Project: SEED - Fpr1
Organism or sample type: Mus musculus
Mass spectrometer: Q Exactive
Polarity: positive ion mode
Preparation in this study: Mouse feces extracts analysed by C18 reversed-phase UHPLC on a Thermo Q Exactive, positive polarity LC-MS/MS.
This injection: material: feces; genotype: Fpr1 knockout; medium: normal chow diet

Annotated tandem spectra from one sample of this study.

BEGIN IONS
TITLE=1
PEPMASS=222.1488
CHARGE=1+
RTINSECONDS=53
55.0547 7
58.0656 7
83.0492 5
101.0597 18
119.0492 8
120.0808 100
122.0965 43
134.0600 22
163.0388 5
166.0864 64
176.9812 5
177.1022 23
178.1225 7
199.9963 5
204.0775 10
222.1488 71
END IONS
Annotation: The ion is C13H20NO2+.

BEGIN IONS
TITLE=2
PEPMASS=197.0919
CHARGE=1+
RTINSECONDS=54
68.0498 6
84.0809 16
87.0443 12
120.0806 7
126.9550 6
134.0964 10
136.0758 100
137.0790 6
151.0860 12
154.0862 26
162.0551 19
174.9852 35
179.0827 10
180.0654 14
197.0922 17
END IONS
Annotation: The ion is C9H13N2O3+.

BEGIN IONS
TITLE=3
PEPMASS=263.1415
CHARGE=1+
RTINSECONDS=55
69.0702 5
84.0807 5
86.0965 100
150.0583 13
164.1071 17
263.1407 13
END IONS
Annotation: Level 2: H-Ile-Met-OH | C11H22N2O3S | [M+H]+ | CCC(C)C(N)C(=O)NC(CCSC)C(=O)O Regioisomers cannot be ruled out by MS2. (Carboxylic acids and derivatives)

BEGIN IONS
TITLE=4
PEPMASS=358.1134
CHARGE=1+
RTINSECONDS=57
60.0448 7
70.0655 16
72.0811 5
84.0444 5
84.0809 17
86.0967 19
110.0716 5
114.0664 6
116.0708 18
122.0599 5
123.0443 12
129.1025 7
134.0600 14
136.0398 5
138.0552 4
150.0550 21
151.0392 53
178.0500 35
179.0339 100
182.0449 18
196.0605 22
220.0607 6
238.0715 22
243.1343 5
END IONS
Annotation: The ion is C15H20NO9+. Class: Carboxylic acids and derivatives.

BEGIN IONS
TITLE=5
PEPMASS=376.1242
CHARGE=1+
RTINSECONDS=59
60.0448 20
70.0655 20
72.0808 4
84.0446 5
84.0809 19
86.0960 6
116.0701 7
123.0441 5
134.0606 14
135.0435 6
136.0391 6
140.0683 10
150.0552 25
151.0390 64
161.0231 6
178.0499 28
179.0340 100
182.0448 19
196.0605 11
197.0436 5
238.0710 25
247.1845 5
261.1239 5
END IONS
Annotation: Ion C15H22NO10+, likely [M+H]+ of C15H21NO10; structure open.

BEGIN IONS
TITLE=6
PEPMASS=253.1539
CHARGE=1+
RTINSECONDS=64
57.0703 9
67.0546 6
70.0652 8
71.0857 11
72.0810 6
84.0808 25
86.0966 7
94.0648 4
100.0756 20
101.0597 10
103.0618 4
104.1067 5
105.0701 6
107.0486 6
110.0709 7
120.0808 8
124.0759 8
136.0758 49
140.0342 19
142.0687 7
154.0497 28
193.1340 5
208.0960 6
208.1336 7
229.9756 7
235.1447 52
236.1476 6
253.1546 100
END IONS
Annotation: The ion is C13H21N2O3+.

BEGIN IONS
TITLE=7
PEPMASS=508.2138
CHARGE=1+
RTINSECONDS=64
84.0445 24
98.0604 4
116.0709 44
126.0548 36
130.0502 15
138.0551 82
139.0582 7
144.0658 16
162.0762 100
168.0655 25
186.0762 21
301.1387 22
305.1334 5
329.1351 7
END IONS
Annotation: Ion C20H34N3O12+, likely [M+H]+ of C20H33N3O12; structure open. Class: Saccharolipids.
Ranked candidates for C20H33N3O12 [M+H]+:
  COC(=O)CCC(NC(=O)C(C)NC(=O)C(C)OC1C(O)C(CO)OC(O)C1NC(C)=O)C(=O)O (in silico): 0.19
  COC(=O)C(CCC(=O)O)NC(=O)C(C)NC(=O)C(C)OC1C(O)C(CO)OC(O)C1NC(C)=O: 0.13
  not listed: 0.68

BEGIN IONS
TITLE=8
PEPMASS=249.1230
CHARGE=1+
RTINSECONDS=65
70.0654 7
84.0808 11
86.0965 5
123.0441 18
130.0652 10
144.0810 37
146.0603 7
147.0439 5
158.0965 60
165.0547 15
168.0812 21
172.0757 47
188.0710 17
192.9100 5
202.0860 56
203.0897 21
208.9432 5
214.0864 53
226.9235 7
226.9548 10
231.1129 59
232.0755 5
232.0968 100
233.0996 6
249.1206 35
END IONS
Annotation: Ion C13H17N2O3+, likely [M+H]+ of C13H16N2O3; structure open.
Ranked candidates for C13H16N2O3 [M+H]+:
  2-amino-3-[2-(2-hydroxyethyl)-1H-indol-3-yl]propanoic acid, NC(Cc1c(CCO)[nH]c2ccccc12)C(=O)O: 0.19
  NC(CC12OCCC1Nc1ccccc12)C(=O)O: 0.03
  NC(CC12CCOC1Nc1ccccc12)C(=O)O: 0.03
  not listed: 0.75

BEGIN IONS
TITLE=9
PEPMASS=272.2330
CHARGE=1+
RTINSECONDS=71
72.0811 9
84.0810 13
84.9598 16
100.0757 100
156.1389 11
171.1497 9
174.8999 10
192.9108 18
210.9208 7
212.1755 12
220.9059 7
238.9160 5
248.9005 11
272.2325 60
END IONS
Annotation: The ion is C14H30N3O2+.

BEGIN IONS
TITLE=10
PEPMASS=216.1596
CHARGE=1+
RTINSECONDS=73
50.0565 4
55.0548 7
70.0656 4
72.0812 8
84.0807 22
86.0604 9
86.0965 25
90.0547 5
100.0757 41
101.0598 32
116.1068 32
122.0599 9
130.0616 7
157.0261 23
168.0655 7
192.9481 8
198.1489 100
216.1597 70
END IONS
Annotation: Ion C11H22NO3+, likely [M+H]+ of C11H21NO3; structure open.

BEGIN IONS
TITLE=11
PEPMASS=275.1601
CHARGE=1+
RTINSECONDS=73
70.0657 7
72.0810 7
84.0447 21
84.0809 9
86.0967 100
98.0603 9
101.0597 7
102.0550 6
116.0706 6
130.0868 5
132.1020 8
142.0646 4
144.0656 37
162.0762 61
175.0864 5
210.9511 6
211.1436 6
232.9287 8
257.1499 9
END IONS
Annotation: Ion C12H23N2O5+, likely [M+H]+ of C12H22N2O5; structure open. Class: Carboxylic acids and derivatives.
Ranked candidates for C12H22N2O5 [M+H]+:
  COC(=O)C(CCC(=O)O)NC(=O)C(N)CC(C)C (in silico): 0.11
  not listed: 0.89

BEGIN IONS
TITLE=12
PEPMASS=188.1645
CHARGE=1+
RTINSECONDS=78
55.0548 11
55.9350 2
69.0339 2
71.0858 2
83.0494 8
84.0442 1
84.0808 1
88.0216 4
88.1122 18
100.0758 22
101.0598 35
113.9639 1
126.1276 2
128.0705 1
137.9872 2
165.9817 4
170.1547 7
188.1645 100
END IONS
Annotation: Ion C10H22NO2+, likely [M+H]+ of C10H21NO2; structure open.

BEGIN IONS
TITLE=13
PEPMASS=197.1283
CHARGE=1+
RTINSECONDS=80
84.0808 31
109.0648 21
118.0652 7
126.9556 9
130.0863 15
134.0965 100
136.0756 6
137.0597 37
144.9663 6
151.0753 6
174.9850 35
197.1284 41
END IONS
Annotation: Ion C10H17N2O2+, likely [M+H]+ of C10H16N2O2; structure open. Class: Carboxylic acids and derivatives.
Ranked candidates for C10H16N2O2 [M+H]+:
  alpha-Amino-1H-pyrrole-1-hexanoic acid, NC(CCCCn1cccc1)C(=O)O: 0.35
  Amyclenomycin, NC1C=CC(CCC(N)C(=O)O)C=C1: 0.06
  not listed: 0.59

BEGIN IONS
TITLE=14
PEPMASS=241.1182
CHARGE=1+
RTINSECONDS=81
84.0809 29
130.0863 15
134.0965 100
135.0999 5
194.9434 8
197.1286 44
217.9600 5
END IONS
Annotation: Ion C11H17N2O4+, likely [M+H]+ of C11H16N2O4; structure open. Class: Carboxylic acids and derivatives.
Ranked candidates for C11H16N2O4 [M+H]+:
  NC(CCCCn1cccc1C(=O)O)C(=O)O (in silico): 0.12
  not listed: 0.88

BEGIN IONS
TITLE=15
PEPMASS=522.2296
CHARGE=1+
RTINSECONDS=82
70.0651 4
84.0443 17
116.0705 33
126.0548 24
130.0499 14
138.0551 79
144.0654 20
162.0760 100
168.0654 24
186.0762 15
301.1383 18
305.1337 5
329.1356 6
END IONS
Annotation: Ion C21H36N3O12+, likely [M+H]+ of C21H35N3O12; structure open.
Ranked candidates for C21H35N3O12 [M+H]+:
  COC(=O)CCC(NC(=O)C(C)NC(=O)C(C)OC1C(O)C(CO)OC(OC)C1NC(C)=O)C(=O)O (in silico): 0.14
  CCOC(=O)C(CCC(=O)O)NC(=O)C(C)NC(=O)C(C)OC1C(O)C(CO)OC(O)C1NC(C)=O: 0.13
  COC(=O)CCC(NC(=O)C(C)NC(=O)C(C)OC1C(O)C(CO)OC(O)C1NC(C)=O)C(=O)OC: 0.07
  not listed: 0.66

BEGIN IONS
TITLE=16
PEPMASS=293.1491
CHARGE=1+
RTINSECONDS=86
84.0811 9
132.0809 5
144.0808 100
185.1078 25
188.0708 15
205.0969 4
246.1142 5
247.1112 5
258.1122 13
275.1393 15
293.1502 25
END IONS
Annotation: Ion C15H21N2O4+, likely [M+H]+ of C15H20N2O4; structure open.

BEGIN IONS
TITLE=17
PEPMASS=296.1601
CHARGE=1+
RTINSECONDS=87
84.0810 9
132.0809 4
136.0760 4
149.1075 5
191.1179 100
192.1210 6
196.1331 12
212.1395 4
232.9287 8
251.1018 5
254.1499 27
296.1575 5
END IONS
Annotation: Level 4: C14H21N3O4 | [M+H]+.

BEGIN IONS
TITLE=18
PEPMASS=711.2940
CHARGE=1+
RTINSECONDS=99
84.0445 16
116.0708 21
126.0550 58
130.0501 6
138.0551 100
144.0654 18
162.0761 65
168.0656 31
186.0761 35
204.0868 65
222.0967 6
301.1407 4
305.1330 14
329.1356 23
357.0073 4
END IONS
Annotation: The ion is C28H47N4O17+. Class: Saccharolipids.

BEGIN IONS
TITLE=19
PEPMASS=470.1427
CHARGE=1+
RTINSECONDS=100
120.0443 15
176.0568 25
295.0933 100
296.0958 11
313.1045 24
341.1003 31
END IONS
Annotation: Ion C20H20N7O7+, likely [M+H]+ of C20H19N7O7; structure open. Class: Carboxylic acids and derivatives.
Ranked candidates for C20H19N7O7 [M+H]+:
  N=c1nc(O)c2nc(CN(C=O)c3ccc(C(=O)NC(CCC(=O)O)C(=O)O)cc3)cnc2[nH]1: 0.45
  not listed: 0.55

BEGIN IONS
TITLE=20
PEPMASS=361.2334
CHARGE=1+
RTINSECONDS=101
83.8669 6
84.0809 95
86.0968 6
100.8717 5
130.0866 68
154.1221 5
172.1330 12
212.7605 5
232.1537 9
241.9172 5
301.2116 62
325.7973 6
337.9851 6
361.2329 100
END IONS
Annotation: Ion C17H33N2O6+, likely [M+H]+ of C17H32N2O6; structure open. Class: Carboxylic acids and derivatives.

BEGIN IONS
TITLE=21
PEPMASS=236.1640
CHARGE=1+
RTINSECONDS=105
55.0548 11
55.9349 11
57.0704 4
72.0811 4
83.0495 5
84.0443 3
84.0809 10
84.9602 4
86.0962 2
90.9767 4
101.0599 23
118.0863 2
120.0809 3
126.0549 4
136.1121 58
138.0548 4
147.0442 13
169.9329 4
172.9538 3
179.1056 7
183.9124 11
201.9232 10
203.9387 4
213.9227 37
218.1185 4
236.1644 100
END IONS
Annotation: The ion is C14H22NO2+.

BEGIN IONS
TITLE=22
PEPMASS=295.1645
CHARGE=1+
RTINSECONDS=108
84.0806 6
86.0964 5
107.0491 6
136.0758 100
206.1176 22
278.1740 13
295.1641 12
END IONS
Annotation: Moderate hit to H-Tyr-Ile-OH, CCC(C)C(NC(=O)C(N)Cc1ccc(O)cc1)C(=O)O; C15H22N2O4 as [M+H]+. The formula is firmer than the structure. The isomer H-Tyr-Leu-OH (CC(C)CC(NC(=O)C(N)Cc1ccc(O)cc1)C(=O)O) fits about as well. (Organic acids and derivatives > Carboxylic acids and derivatives)
